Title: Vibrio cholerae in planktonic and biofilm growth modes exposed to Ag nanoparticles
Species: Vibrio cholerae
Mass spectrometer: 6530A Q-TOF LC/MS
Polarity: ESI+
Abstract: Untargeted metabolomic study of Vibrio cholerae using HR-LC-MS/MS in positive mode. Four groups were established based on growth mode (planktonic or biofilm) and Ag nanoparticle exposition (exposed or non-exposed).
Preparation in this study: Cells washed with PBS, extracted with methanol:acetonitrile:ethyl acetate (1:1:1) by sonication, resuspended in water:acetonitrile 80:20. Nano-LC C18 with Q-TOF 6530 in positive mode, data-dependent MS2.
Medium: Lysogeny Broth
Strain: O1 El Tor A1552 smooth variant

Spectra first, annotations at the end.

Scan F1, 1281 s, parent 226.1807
{(208.1637,12.7)  (180.1737,36.0)(C12H22N+ loss of CH2O2)  (173.1244,11.0)  (161.1320,12.6)(C12H17+ loss of CH7NO2)  (149.1342,19.8)  (149.0958,11.8)(C10H13O+ loss of C3H11NO)  (135.1135,18.1)  (125.0903,12.1)  (121.0970,37.2)  (107.0816,29.1)  (100.1094,28.3)  (97.1062,16.5)  (95.0831,35.1)  (83.0850,100.0)(C6H11+ loss of C7H13NO2)  (82.0656,13.4)(C5H8N+ loss of C8H16O2)  (81.0707,39.1)(C6H9+ loss of C7H15NO2)  (79.0538,11.0)(C6H7+ loss of C7H17NO2)  (72.0758,27.8)  (69.0679,54.2)(C5H9+ loss of C8H15NO2)  (68.0540,23.5)  (67.0541,59.1)(C5H7+ loss of C8H17NO2)  (55.0511,18.4)}
Scan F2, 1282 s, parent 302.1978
{(227.1658,8.4)  (226.1846,8.4)  (208.1668,70.6)(C13H22NO+ loss of C2H6O4)  (198.1809,33.9)  (181.1587,17.4)(C12H21O+ loss of C3H7NO4)  (180.1741,100.0)(C12H22N+ loss of C3H6O5)  (163.1429,30.0)  (147.1088,9.1)  (139.1255,10.6)  (131.0878,8.4)  (107.0853,50.3)(C8H11+ loss of C7H17NO5)  (97.0952,21.0)  (95.0819,23.5)  (93.0638,11.6)  (85.0966,27.1)  (85.0698,18.7)  (83.0829,24.5)  (81.0681,24.3)(C6H9+)  (73.0608,12.9)  (69.0698,38.7)(C5H9+)  (67.0521,24.4)  (57.0685,32.9)(C4H9+)}
Scan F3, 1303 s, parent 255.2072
{(238.1790,20.3)(C14H24NO2+ loss of NH3)  (211.1712,7.2)  (195.1355,8.6)(C12H19O2+ loss of C2H8N2)  (193.1632,9.2)  (191.1358,6.6)  (175.1520,16.3)  (151.1445,25.5)  (147.1141,3.6)  (141.0918,5.2)(C8H13O2+ loss of C6H14N2)  (133.1053,13.2)  (109.0991,21.4)(C8H13+ loss of C6H14N2O2)  (97.0995,25.4)(C7H13+ loss of C7H14N2O2)  (95.0847,100.0)(C7H11+ loss of C7H16N2O2)  (93.0727,8.6)  (85.0655,15.4)(C5H9O+ loss of C9H18N2O)  (83.0822,22.1)  (81.0696,21.4)(C6H9+ loss of C8H18N2O2)  (77.0361,20.4)  (69.0683,6.4)(C5H9+ loss of C9H18N2O2)  (67.0530,27.4)(C5H7+ loss of C9H20N2O2)  (55.9342,5.0)  (55.0550,23.4)(C4H7+)}
Scan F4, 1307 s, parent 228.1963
{(175.1434,8.4)  (133.0964,9.5)  (121.0984,5.5)  (111.0989,3.2)  (111.0754,5.8)  (109.1004,23.8)(C8H13+ loss of C5H13NO2)  (99.0634,9.0)  (97.0985,15.0)  (95.0842,100.0)(C7H11+ loss of C6H15NO2)  (85.0634,9.6)(C5H9O+ loss of C8H17NO)  (83.0859,30.3)(C6H11+ loss of C7H15NO2)  (83.0511,7.7)  (82.0725,3.1)  (81.0679,17.7)(C6H9+ loss of C7H17NO2)  (79.0595,3.8)  (77.0414,3.2)  (71.8840,4.1)  (69.0690,21.5)(C5H9+ loss of C8H17NO2)  (67.0549,39.2)(C5H7+ loss of C8H19NO2)  (57.0692,19.2)(C4H9+ loss of C9H17NO2)  (55.0531,27.2)(C4H7+ loss of C9H19NO2)}
Scan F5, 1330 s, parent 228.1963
{(211.1744,22.6)  (175.1463,60.0)(C13H19+ loss of 2 H2O + NH3)  (151.1110,8.3)(C10H15O+ loss of C3H11NO)  (149.1291,14.6)  (147.1145,26.3)(C11H15+ loss of C2H11NO2)  (132.0496,9.7)  (123.1086,13.5)  (121.0991,11.3)(C9H13+ loss of C4H13NO2)  (119.0798,11.0)  (111.0767,15.0)  (109.0996,57.0)(C8H13+ loss of C5H13NO2)  (101.0581,29.4)(C5H9O2+ loss of C8H17N)  (97.0912,15.4)  (97.0622,36.2)  (95.0849,100.0)(C7H11+ loss of C6H15NO2)  (93.0657,36.2)  (83.0844,79.2)(C6H11+ loss of C7H15NO2)  (81.0679,40.4)(C6H9+ loss of C7H17NO2)  (69.0708,37.6)(C5H9+ loss of C8H17NO2)  (67.0531,54.1)(C5H7+ loss of C8H19NO2)  (55.0536,63.4)(C4H7+ loss of C9H19NO2)  (53.0392,13.5)(C4H5+ loss of C9H21NO2)}
Scan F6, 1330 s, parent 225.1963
{(208.1693,15.9)(C13H22NO+ loss of NH3)  (190.1638,5.3)  (180.1750,100.0)(C12H22N+ loss of CH3NO)  (145.1022,6.7)  (138.1295,19.0)  (124.8416,4.7)  (124.1106,11.0)(C8H14N+ loss of C5H11NO)  (110.0947,12.1)(C7H12N+ loss of C6H13NO)  (97.0927,12.8)  (96.9210,3.3)  (96.0809,15.6)(C6H10N+ loss of C7H15NO)  (95.0864,3.0)  (85.0998,6.4)(C6H13+ loss of C7H12N2O)  (84.0828,12.8)  (82.0635,19.9)(C5H8N+ loss of C8H17NO)  (81.0680,4.0)(C6H9+ loss of C7H16N2O)  (67.0506,19.3)  (57.0695,6.7)(C4H9+ loss of C9H16N2O)  (55.0525,26.1)(C4H7+ loss of C9H18N2O)}
Scan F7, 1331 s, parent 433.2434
{(415.2201,8.2)  (245.1349,23.5)(C12H21O5+ loss of C9H16O4)  (228.1073,4.0)  (227.1225,52.5)  (171.0988,38.6)  (153.0898,53.2)(C9H13O2+)  (125.0941,63.8)(C8H13O+)  (117.0613,3.5)  (111.0734,5.0)  (109.0625,10.8)  (107.0818,21.6)  (97.1006,100.0)(C7H13+)  (83.0836,19.3)(C6H11+)  (81.0733,4.3)  (67.0574,7.6)  (57.0293,10.3)  (55.0534,40.6)(C4H7+)}
Scan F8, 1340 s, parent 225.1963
{(208.1675,18.6)(C13H22NO+ loss of NH3)  (190.1547,6.9)  (180.1746,100.0)(C12H22N+ loss of CH3NO)  (163.1506,17.8)  (147.1030,3.6)  (138.1262,19.9)(C9H16N+ loss of C4H9NO)  (124.1095,18.3)  (110.0914,5.9)  (107.0823,7.9)  (98.0977,3.2)  (97.0886,5.5)  (96.0786,6.8)  (95.0855,11.2)(C7H11+ loss of C6H14N2O)  (93.0696,9.9)(C7H9+ loss of C6H16N2O)  (85.1013,6.0)(C6H13+ loss of C7H12N2O)  (84.0757,6.8)  (83.0836,21.9)(C6H11+ loss of C7H14N2O)  (81.0693,17.7)(C6H9+ loss of C7H16N2O)  (79.0536,6.9)(C6H7+ loss of C7H18N2O)  (77.0326,6.9)  (69.0711,7.0)(C5H9+ loss of C8H16N2O)  (67.0527,8.3)(C5H7+ loss of C8H18N2O)}
Scan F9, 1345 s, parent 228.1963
{(175.1474,15.1)(C13H19+ loss of 2 H2O + NH3)  (149.1351,13.5)  (147.1128,9.1)  (135.1122,8.6)  (133.0955,12.4)  (123.1131,10.7)  (123.0773,19.5)  (119.0846,15.1)(C9H11+ loss of C4H15NO2)  (111.1135,24.0)  (109.1017,92.8)(C8H13+ loss of C5H13NO2)  (97.1003,47.8)(C7H13+ loss of C6H13NO2)  (95.0859,100.0)(C7H11+ loss of C6H15NO2)  (93.0697,23.8)(C7H9+ loss of C6H17NO2)  (91.0538,16.0)(C7H7+ loss of C6H19NO2)  (83.0853,83.4)(C6H11+ loss of C7H15NO2)  (81.0692,18.5)(C6H9+ loss of C7H17NO2)  (79.0501,12.6)  (69.0712,44.7)(C5H9+ loss of C8H17NO2)  (67.0549,62.3)(C5H7+ loss of C8H19NO2)  (59.0450,8.6)  (57.0673,13.4)  (55.0542,80.4)(C4H7+ loss of C9H19NO2)}
Scan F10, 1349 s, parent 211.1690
{(175.1483,34.8)(C13H19+ loss of 2 H2O)  (133.0981,16.6)  (119.0890,7.8)  (109.1012,11.5)(C8H13+ loss of C5H10O2)  (108.9309,3.4)  (107.0834,10.3)(C8H11+ loss of C5H12O2)  (105.0694,9.6)(C8H9+ loss of C5H14O2)  (97.0997,4.4)(C7H13+ loss of C6H10O2)  (95.0857,100.0)(C7H11+ loss of C6H12O2)  (83.0826,10.1)  (81.0693,44.7)(C6H9+ loss of C7H14O2)  (71.0444,26.6)  (69.0675,18.9)  (67.0535,47.2)(C5H7+ loss of C8H16O2)  (57.0306,3.0)  (55.0547,89.1)(C4H7+ loss of C9H16O2)}
Scan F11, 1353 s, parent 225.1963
{(208.1731,9.0)  (190.1578,8.7)(C13H20N+ loss of H2O + NH3)  (180.1743,100.0)(C12H22N+ loss of CH3NO)  (138.1277,3.9)  (135.1165,3.7)  (124.1069,10.2)  (109.1052,5.7)  (107.0839,5.7)(C8H11+ loss of C5H14N2O)  (97.0850,3.8)  (96.0788,11.7)(C6H10N+ loss of C7H15NO)  (95.0825,18.1)  (93.0707,15.1)(C7H9+ loss of C6H16N2O)  (86.0937,6.6)  (85.1055,4.3)  (83.0845,12.6)(C6H11+ loss of C7H14N2O)  (82.0584,7.1)  (81.0767,5.4)  (79.0539,11.4)(C6H7+ loss of C7H18N2O)  (70.0676,3.8)  (69.0693,16.7)(C5H9+ loss of C8H16N2O)  (67.0573,5.4)  (55.0520,14.4)}
Scan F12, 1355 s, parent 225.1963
{(208.1688,23.1)(C13H22NO+ loss of NH3)  (180.1752,100.0)(C12H22N+ loss of CH3NO)  (163.1483,6.9)(C12H19+ loss of CH6N2O)  (138.1282,7.0)(C9H16N+ loss of C4H9NO)  (137.1264,6.8)  (135.1116,3.1)  (124.1137,12.8)  (121.0976,3.9)  (110.0937,13.1)  (107.0835,27.4)(C8H11+ loss of C5H14N2O)  (100.1081,20.5)  (98.0908,5.0)  (95.0824,13.7)  (93.0687,7.3)(C7H9+ loss of C6H16N2O)  (91.0542,7.4)(C7H7+ loss of C6H18N2O)  (84.0812,9.4)(C5H10N+ loss of C8H15NO)  (82.0631,17.7)(C5H8N+ loss of C8H17NO)  (81.0687,21.9)(C6H9+ loss of C7H16N2O)  (69.0726,9.4)  (67.0570,4.8)  (55.0572,10.2)}
Scan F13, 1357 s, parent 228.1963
{(175.1477,16.8)(C13H19+ loss of 2 H2O + NH3)  (151.1521,4.8)  (141.0917,4.7)(C8H13O2+ loss of C5H13N)  (135.1176,13.2)(C10H15+ loss of C3H11NO2)  (133.0966,10.2)  (123.1165,8.7)(C9H15+ loss of C4H11NO2)  (119.0871,6.6)  (111.0735,8.6)  (109.0993,29.1)(C8H13+ loss of C5H13NO2)  (107.0892,7.1)  (105.0703,9.3)(C8H9+ loss of C5H17NO2)  (101.0592,8.2)(C5H9O2+ loss of C8H17N)  (99.0788,8.7)(C6H11O+ loss of C7H15NO)  (95.0836,100.0)(C7H11+ loss of C6H15NO2)  (93.0697,5.4)(C7H9+ loss of C6H17NO2)  (83.0847,34.6)(C6H11+ loss of C7H15NO2)  (81.0694,42.9)(C6H9+ loss of C7H17NO2)  (77.0395,10.4)(C6H5+ loss of C7H21NO2)  (69.0704,17.0)(C5H9+ loss of C8H17NO2)  (67.0531,42.5)(C5H7+ loss of C8H19NO2)  (55.0536,56.7)(C4H7+ loss of C9H19NO2)  (55.0171,5.1)(C3H3O+ loss of C10H23NO)}
Scan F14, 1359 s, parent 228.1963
{(175.1471,25.1)(C13H19+ loss of 2 H2O + NH3)  (165.1220,6.5)  (151.1472,5.7)(C11H19+ loss of C2H7NO2)  (151.0989,5.1)  (123.1143,5.7)  (121.0988,5.0)  (119.0870,10.2)  (115.0761,7.0)(C6H11O2+ loss of C7H15N)  (109.0994,27.4)(C8H13+ loss of C5H13NO2)  (109.0654,3.8)  (107.0810,7.8)  (95.0855,100.0)(C7H11+ loss of C6H15NO2)  (93.0677,17.5)  (91.0561,7.5)  (86.0547,4.0)  (83.0867,21.1)(C6H11+ loss of C7H15NO2)  (81.0688,87.2)(C6H9+ loss of C7H17NO2)  (69.0670,20.6)  (67.0533,36.0)(C5H7+ loss of C8H19NO2)  (57.0694,17.6)(C4H9+ loss of C9H17NO2)  (57.0321,12.8)(C3H5O+ loss of C10H21NO)  (55.0519,35.1)}
Scan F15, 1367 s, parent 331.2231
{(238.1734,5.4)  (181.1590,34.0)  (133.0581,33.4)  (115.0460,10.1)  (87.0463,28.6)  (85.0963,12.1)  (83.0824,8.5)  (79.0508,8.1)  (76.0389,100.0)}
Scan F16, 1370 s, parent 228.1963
{(193.1609,19.7)  (175.1562,16.0)  (149.1266,12.5)  (147.1130,16.4)  (133.0992,50.7)(C10H13+ loss of C3H13NO2)  (123.0758,8.3)  (119.0829,9.5)  (109.0974,48.1)  (105.0700,17.9)(C8H9+ loss of C5H17NO2)  (100.0768,8.3)(C5H10NO+ loss of C8H16O)  (97.0966,12.8)  (97.0650,5.9)(C6H9O+ loss of C7H17NO)  (95.0848,58.4)(C7H11+ loss of C6H15NO2)  (93.0673,20.3)  (91.0551,16.6)(C7H7+ loss of C6H19NO2)  (84.0768,14.8)  (83.0846,56.3)(C6H11+ loss of C7H15NO2)  (81.0692,100.0)(C6H9+ loss of C7H17NO2)  (69.0735,10.7)  (67.0547,41.6)(C5H7+ loss of C8H19NO2)  (55.0522,25.8)  (55.0153,6.5)}
Scan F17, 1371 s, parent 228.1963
{(151.1106,7.4)(C10H15O+ loss of C3H11NO)  (139.1102,3.0)  (133.0998,14.9)(C10H13+ loss of C3H13NO2)  (119.0844,6.9)(C9H11+ loss of C4H15NO2)  (111.0784,5.2)(C7H11O+ loss of C6H15NO)  (109.1047,15.0)  (97.1005,26.5)(C7H13+ loss of C6H13NO2)  (95.0844,100.0)(C7H11+ loss of C6H15NO2)  (91.0568,3.5)  (85.0631,5.2)(C5H9O+ loss of C8H17NO)  (83.0833,22.1)  (81.0686,46.4)(C6H9+ loss of C7H17NO2)  (79.0456,10.7)  (68.0546,14.7)  (67.0543,62.3)(C5H7+ loss of C8H19NO2)  (55.0534,52.0)(C4H7+ loss of C9H19NO2)}
Scan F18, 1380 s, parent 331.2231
{(181.1607,9.5)  (133.0620,22.4)  (107.0797,14.2)(C3H11N2O2+)  (93.0684,4.3)(C7H9+)  (87.0538,20.2)(C3H7N2O+)  (83.0843,13.5)(C6H11+)  (77.0348,15.4)  (76.0402,100.0)(C2H6NO2+)  (71.0870,13.9)}
Scan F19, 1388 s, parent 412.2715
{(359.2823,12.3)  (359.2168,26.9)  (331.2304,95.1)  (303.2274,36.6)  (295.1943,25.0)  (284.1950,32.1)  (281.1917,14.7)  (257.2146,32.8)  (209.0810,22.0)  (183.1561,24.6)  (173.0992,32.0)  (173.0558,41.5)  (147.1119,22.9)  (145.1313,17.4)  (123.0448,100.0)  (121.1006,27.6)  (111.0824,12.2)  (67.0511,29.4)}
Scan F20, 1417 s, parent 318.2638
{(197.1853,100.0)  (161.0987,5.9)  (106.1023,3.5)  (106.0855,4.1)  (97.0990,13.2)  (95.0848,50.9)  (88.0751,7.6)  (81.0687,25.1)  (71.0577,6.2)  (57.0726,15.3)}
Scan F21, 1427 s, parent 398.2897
{(172.1331,63.6)(C9H18NO2+)  (154.1203,100.0)(C9H16NO+)  (137.0912,3.1)  (136.1072,4.3)  (119.0849,4.6)(C9H11+)  (109.1027,21.0)  (108.0804,5.4)(C7H10N+)  (79.0547,3.8)  (70.0629,4.1)  (69.0692,4.5)(C5H9+)  (56.0506,9.2)(C3H6N+)}
Scan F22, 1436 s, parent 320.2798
{(320.2806,100.0)(C17H38NO4+ (precursor))  (272.2596,26.8)(C16H34NO2+ loss of CH4O2)  (226.2132,5.3)(C14H28NO+ loss of C3H10O3)  (166.1572,2.0)(C11H20N+ loss of C6H18O4)  (132.0923,2.2)  (122.0778,27.0)  (118.0860,5.8)(C5H12NO2+)  (95.0830,5.4)  (90.0486,4.9)  (88.0744,45.6)(C4H10NO+)  (74.0642,2.0)  (69.0709,11.9)(C5H9+)  (56.0489,11.7)(C3H6N+)}
Scan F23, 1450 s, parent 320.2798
{(320.2812,58.8)(C17H38NO4+ (precursor))  (272.2574,7.4)(C16H34NO2+ loss of CH4O2)  (132.1025,5.8)(C6H14NO2+ loss of C11H24O2)  (122.0791,15.9)(C4H12NO3+ loss of C13H26O)  (118.0860,16.2)(C5H12NO2+)  (88.0751,100.0)(C4H10NO+)  (86.0622,5.2)  (81.0705,4.8)(C6H9+)  (74.0616,46.8)  (69.0673,8.0)  (57.0719,3.4)  (56.0487,12.6)(C3H6N+)  (55.0521,14.5)}
Scan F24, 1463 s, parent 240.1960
{(223.1673,17.5)(C14H23O2+ loss of NH3)  (222.1859,8.1)(C14H24NO+ loss of H2O)  (187.1468,13.2)(C14H19+ loss of 2 H2O + NH3)  (153.1233,5.9)  (135.1136,23.6)  (133.1009,5.3)  (121.0981,16.4)  (119.0805,17.2)  (111.0791,9.0)(C7H11O+ loss of C7H15NO)  (109.1014,28.4)(C8H13+ loss of C6H13NO2)  (107.0861,27.5)(C8H11+ loss of C6H15NO2)  (97.0654,13.1)(C6H9O+ loss of C8H17NO)  (95.0837,100.0)(C7H11+ loss of C7H15NO2)  (93.0654,13.0)  (85.0990,6.2)  (83.0848,23.8)(C6H11+ loss of C8H15NO2)  (81.0694,32.3)(C6H9+ loss of C8H17NO2)  (79.0515,7.9)  (71.0478,11.2)(C4H7O+ loss of C10H19NO)  (69.0684,16.2)(C5H9+ loss of C9H17NO2)  (67.0522,15.2)  (55.0544,18.0)(C4H7+ loss of C10H19NO2)}
Scan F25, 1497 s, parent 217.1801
{(143.0479,4.6)  (129.1353,3.9)  (111.1490,3.3)  (111.1142,42.2)  (89.0585,100.0)  (83.0835,3.4)  (73.0636,22.4)(C4H9O+ loss of C8H16O2)  (71.0840,9.8)(C5H11+ loss of C7H14O3)  (69.0698,93.2)(C5H9+ loss of C7H16O3)  (59.0483,9.3)(C3H7O+ loss of C9H18O2)  (55.0547,41.8)(C4H7+ loss of C8H18O3)}

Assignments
F1 (226.1807): Ion formula C13H24NO2+; adduct and structure open.
F2 (302.1978): Ion formula C15H28NO5+; adduct and structure open.
F3 (255.2072): Ion formula probably C14H27N2O2+.
F4 (228.1963): Ion formula C13H26NO2+; adduct and structure open.
F5 (228.1963): Ion formula C13H26NO2+; adduct and structure open.
F6 (225.1963): Ion formula C13H25N2O+; adduct and structure open.
F7 (433.2434): Ion formula probably C21H37O9+.
F8 (225.1963): Ion formula C13H25N2O+; adduct and structure open.
F9 (228.1963): Ion formula C13H26NO2+; adduct and structure open.
F10 (211.1690): Ion formula C13H23O2+; adduct and structure open.
F11 (225.1963): Ion formula C13H25N2O+; adduct and structure open.
F12 (225.1963): Ion formula C13H25N2O+; adduct and structure open.
F13 (228.1963): Ion formula C13H26NO2+; adduct and structure open.
F14 (228.1963): Ion formula C13H26NO2+; adduct and structure open.
F15 (331.2231): No annotation.
F16 (228.1963): Ion formula C13H26NO2+; adduct and structure open.
F17 (228.1963): Ion formula C13H26NO2+; adduct and structure open.
F18 (331.2231): Likely formula C16H30N2O5 ([M+H]+, ion C16H31N2O5+). Likely class: Carboxylic acids and derivatives.
Chance of each structure for C16H30N2O5 [M+H]+: CCCCCCCCCC(O)CC(=O)NCC(=O)NCC(=O)O (in silico) 0.20 | none of these 0.80
F19 (412.2715): No confident match or formula.
F20 (318.2638): Unknown.
F21 (398.2897): Likely formula C22H39NO5 ([M+H]+, ion C22H40NO5+). Likely class: Fatty Acyls.
Chance of each structure for C22H39NO5 [M+H]+: O=C(O)CCCCCCCCCCCC(=O)NCC1(CC(=O)O)CCCCC1 (in silico) 0.10 | none of these 0.90
F22 (320.2798): Ion formula C17H38NO4+; adduct and structure open.
Chance of each structure for C17H37NO4 [M+H]+: [O-][N+](CCO)(CCO)CCCCCCCCCCCCCO (in silico) 0.06 | CCCCCCCCCCCC(O)C[N+]([O-])(CCO)CCO (in silico) 0.05 | CCCCCCCCCCC(O)CC[N+]([O-])(CCO)CCO (in silico) 0.03 | none of these 0.86
F23 (320.2798): Ion formula C17H38NO4+; adduct and structure open.
Chance of each structure for C17H37NO4 [M+H]+: [O-][N+](CCO)(CCO)CCCCCCCCCCCCCO (in silico) 0.06 | CCCCCCCCCCCC(O)C[N+]([O-])(CCO)CCO (in silico) 0.05 | CCCCCCCCCCC(O)CC[N+]([O-])(CCO)CCO (in silico) 0.03 | none of these 0.86
F24 (240.1960): Ion formula C14H26NO2+; adduct and structure open.
F25 (217.1801): Likely formula C12H24O3 ([M+H]+, ion C12H25O3+).
Chance of each structure for C12H24O3 [M+H]+: CC(C)C(=O)OCC(C)(C)C(O)C(C)C 0.28 | (1-hydroxy-2,2,4-trimethylpentan-3-yl) 2-methylpropanoate, CC(C)C(=O)OC(C(C)C)C(C)(C)CO 0.07 | 3-hydroxy-2,4,4-trimethylpentyl 2-methylpropanoate, CC(C)C(=O)OCC(C)C(O)C(C)(C)C 0.03 | CC(C)C(=O)OC(C(C)CO)C(C)(C)C 0.03 | none of these 0.59
